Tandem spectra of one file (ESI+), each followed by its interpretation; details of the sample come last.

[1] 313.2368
(313.2341 0.24) precursor
(295.2255 0.45) C18H31O3+ (loss of H2O)
(277.2158 1.00) C18H29O2+ (loss of 2 H2O)
(249.2206 0.40)
(231.2104 0.56) C17H27+ (loss of CH6O4)
(141.1272 0.31)
(121.1010 0.25) C9H13+
(119.0854 0.24) C9H11+
(107.0855 0.23) C8H11+
(95.0853 0.38) C7H11+
(93.0698 0.32) C7H9+
(81.0699 0.31) C6H9+
(71.0855 0.20) C5H11+
(57.0702 0.26) C4H9+
Annotation: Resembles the [M+H-H2O]+ spectrum of FA 18:2;O3 (m/z 311.2217); the precursor differs by +H2. 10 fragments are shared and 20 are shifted. Ion formula C18H33O4+. The scaffold is a hypothesis. RT 14.0 min.

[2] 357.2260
(295.2267 0.84) C18H31O3+ (loss of CH2O3)
(277.2156 1.00) C18H29O2+ (loss of CH4O4)
(149.1325 0.27) C11H17+
(135.1166 0.48) C10H15+
(133.1006 0.28) C10H13+
(121.1011 0.38) C9H13+
(109.1011 0.31) C8H13+
(107.0852 0.35) C8H11+
(99.0804 0.33) C6H11O+
(95.0853 0.54) C7H11+
(93.0698 0.26) C7H9+
(85.0645 0.25) C5H9O+
(81.0698 0.45) C6H9+
(67.0543 0.26) C5H7+
Annotation: Tentative composition C19H33O6+. RT 13.8 min.

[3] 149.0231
(149.0232 1.00) precursor
(140.0813 0.02)
(122.0710 0.06)
(121.0283 0.15) C7H5O2+ (loss of CO)
(108.0677 0.03)
(65.0387 0.02) C5H5+ (loss of C3O3)
Annotation: Composition C8H5O3+; not identified further. RT 14.6 min.

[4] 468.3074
(327.2890 0.68) C20H39O3+
(184.0729 0.45) C5H15NO4P+
(104.1068 1.00) C5H14NO+
(86.0963 0.08) C5H12N+
(62.0602 0.10) C2H8NO+
Annotation: Composition C22H47NO7P+; not identified further. Class: Glycerophospholipids. RT 14.0 min.

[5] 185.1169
(185.1170 0.63) precursor
(167.1067 0.17) C10H15O2+ (loss of H2O)
(149.0959 0.40) C10H13O+ (loss of 2 H2O)
(139.1116 1.00) C9H15O+ (loss of CH2O2)
(125.0960 0.28) C8H13O+ (loss of C2H4O2)
(121.1011 0.63) C9H13+ (loss of CH2O2 + H2O)
(120.9648 0.13)
(107.0854 0.26) C8H11+ (loss of C2H6O3)
(95.0854 0.14) C7H11+ (loss of C3H6O3)
(93.0698 0.39) C7H9+ (loss of C3H8O3)
(81.0698 0.26) C6H9+
(79.0541 0.18) C6H7+
(71.0491 0.48) C4H7O+
(69.0699 0.18) C5H9+
Annotation: Composition C10H17O3+; not identified further. RT 13.9 min.

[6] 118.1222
(118.1225 1.00) precursor
(100.1119 0.35) C6H14N+ (loss of H2O)
(74.0964 0.06) C4H12N+ (loss of C2H4O)
(72.0807 0.15) C4H10N+ (loss of C2H6O)
(59.0732 0.02)
(58.0652 0.02) C3H8N+ (loss of C3H8O)
Annotation: [M+H]+ of C6H15NO: N,N-Diethylethanolamine, CCN(CC)CCO, or an isomer much like it. RT 18.0 min.
Structure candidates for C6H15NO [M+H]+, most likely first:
  N,N-Diethylethanolamine, CCN(CC)CCO, p=0.45
  something else, p=0.55

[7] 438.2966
(438.2966 0.42) precursor
(420.2867 0.28) C21H43NO5P+ (loss of H2O)
(364.2606 0.08) C18H39NO4P+ (loss of C3H6O2)
(284.2940 0.49) C18H38NO+
(266.2836 1.00) C18H36N+
(155.0103 0.06) C3H8O5P+
Annotation: [M+H]+ of LPE O-16:1, C21H44NO6P; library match, given at the level the spectrum supports. RT 14.2 min.

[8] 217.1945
(217.1946 1.00) precursor
(175.1479 0.08) C13H19+ (loss of C3H6)
(161.1321 0.16) C12H17+ (loss of C4H8)
(147.1166 0.16) C11H15+ (loss of C5H10)
(135.1166 0.10) C10H15+ (loss of C6H10)
(133.1009 0.19) C10H13+ (loss of C6H12)
(121.1010 0.09) C9H13+ (loss of C7H12)
(119.0853 0.13) C9H11+ (loss of C7H14)
(109.1010 0.05) C8H13+
(107.0853 0.04) C8H11+
(105.0697 0.06) C8H9+
(95.0853 0.07) C7H11+
(91.0540 0.06) C7H7+
(81.0697 0.06) C6H9+
Annotation: Composition C16H25+; not identified further. RT 13.9 min.

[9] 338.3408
(338.3406 1.00) precursor
(321.3144 0.26) C22H41O+ (loss of NH3)
(303.3038 0.20) C22H39+ (loss of H2O + NH3)
(149.1322 0.13) C11H17+
(135.1167 0.12) C10H15+
(121.1010 0.11) C9H13+
(111.1168 0.12) C8H15+
(109.1007 0.11) C8H13+
(97.1012 0.34) C7H13+
(95.0854 0.21) C7H11+
(83.0854 0.18) C6H11+
(71.0855 0.14) C5H11+
(69.0700 0.16) C5H9+
(57.0700 0.14) C4H9+
Annotation: [M+H]+ of C22H43NO. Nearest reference: FA 22:1 amide; the fit is partial. RT 15.2 min.

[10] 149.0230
(149.0231 1.00) precursor
(131.0852 0.01)
(121.1008 0.02)
(121.0282 0.16) C7H5O2+ (loss of CO)
(111.0437 0.01)
(107.0854 0.03)
(105.0333 0.01) C7H5O+ (loss of CO2)
(93.0698 0.04)
(93.0333 0.02) C6H5O+ (loss of C2O2)
(81.0697 0.01)
(79.0540 0.02)
(65.0387 0.04) C5H5+ (loss of C3O3)
(55.0181 0.01)
Annotation: Composition C8H5O3+; not identified further. RT 13.9 min.

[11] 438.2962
(438.2959 0.49) precursor
(420.2868 0.25) C21H43NO5P+ (loss of H2O)
(364.2603 0.14) C18H39NO4P+ (loss of C3H6O2)
(337.0251 0.04)
(284.2941 0.55) C18H38NO+
(266.2837 1.00) C18H36N+
(155.0103 0.12) C3H8O5P+
Annotation: Lipid LPE O-16:1 (C21H44NO6P, [M+H]+), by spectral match. The chain is known only by its carbons and double bonds. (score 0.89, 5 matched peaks). RT 14.9 min.

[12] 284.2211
(284.2212 1.00) precursor
(266.2109 0.07) C16H28NO2+ (loss of H2O)
(266.0872 0.03)
(242.2109 0.15) C14H28NO2+ (loss of C2H2O)
(224.2005 0.05) C14H26NO+ (loss of C2H4O2)
(207.1733 0.09) C14H23O+ (loss of C2H7NO2)
(189.1631 0.10) C14H21+ (loss of C2H9NO3)
(123.1162 0.03) C9H15+
(111.1166 0.02) C8H15+
(109.1007 0.04) C8H13+
(97.1009 0.03) C7H13+
(92.0812 0.05)
(86.0963 0.03) C5H12N+
(60.0446 0.20) C2H6NO+
Annotation: Composition C16H30NO3+; not identified further. RT 14.2 min.

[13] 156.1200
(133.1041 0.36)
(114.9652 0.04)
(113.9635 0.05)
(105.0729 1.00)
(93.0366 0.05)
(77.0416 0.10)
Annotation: No confident match or formula. RT 13.7 min.

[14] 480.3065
(462.2953 0.06) C23H45NO6P+ (loss of H2O)
(444.1842 0.05)
(339.2885 1.00) C21H39O3+
(184.0731 0.50) C5H15NO4P+
(104.1067 0.21) C5H14NO+
(92.0815 0.05)
(86.0963 0.07) C5H12N+
(83.0854 0.04) C6H11+
(62.0601 0.10) C2H8NO+
Annotation: Composition C23H47NO7P+; not identified further. RT 13.7 min.

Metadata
Organism or sample type: Homo sapiens
Sample: material: serum (reference material SRM 909c); method: LC-MS/MS positive, data-dependent MS2 setting IE2
Data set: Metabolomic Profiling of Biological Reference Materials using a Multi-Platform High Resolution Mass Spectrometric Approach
Keywords: Metabolomics, Biofluid
